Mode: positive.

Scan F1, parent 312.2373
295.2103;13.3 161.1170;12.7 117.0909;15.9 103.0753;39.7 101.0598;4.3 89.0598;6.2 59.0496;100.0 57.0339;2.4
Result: C14H34NO6+; most likely C14H30O6 as [M+NH4]+. No structure assigned. Retention 3.0 min.
Candidates for C14H30O6 [M+NH4]+, with the chance of each: COCCOCCCOCCCOCCOCCOC (in silico), p=20%; none of these, p=80%

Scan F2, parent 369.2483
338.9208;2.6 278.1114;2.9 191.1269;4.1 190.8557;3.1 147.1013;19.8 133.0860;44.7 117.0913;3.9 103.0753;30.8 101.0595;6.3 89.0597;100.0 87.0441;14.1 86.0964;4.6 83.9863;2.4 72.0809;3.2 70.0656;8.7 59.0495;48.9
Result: C17H37O8+; most likely C17H36O8 as [M+H]+. No structure assigned. Retention 3.0 min.

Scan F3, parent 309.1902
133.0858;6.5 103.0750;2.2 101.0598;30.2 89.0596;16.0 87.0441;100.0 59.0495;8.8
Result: Best ion formula, uncertain: C14H29O7+. Another ion of the same compound would help confirm this. Retention 3.1 min.

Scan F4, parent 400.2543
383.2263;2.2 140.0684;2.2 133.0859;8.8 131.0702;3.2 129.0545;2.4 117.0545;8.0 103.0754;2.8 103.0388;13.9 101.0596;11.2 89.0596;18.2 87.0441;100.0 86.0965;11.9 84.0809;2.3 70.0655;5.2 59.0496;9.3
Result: C17H38NO9+; most likely C17H34O9 as [M+NH4]+. No structure assigned. Retention 3.1 min.
Candidates for C17H34O9 [M+NH4]+, with the chance of each: COCCOCCOCCOCCOCCOCCOCCC(=O)OC, p=16%; CCOC(=O)CCOCCOCCOCCOCCOCCOCCO, p=12%; none of these, p=72%

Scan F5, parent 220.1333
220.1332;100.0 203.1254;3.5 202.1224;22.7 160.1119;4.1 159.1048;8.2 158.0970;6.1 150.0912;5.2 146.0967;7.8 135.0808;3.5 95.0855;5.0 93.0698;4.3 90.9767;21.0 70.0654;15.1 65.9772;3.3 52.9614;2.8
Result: Ion formula C13H18NO2+; adduct and structure open. Retention 3.1 min.

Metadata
Organism: Homo sapiens
Acquired on: Q Exactive
Time: 12:00 h
Material: saliva
Extract: 80% methanol
Study: SEED - Saliva Dataset
Tags: saliva, human, SEED
Accession: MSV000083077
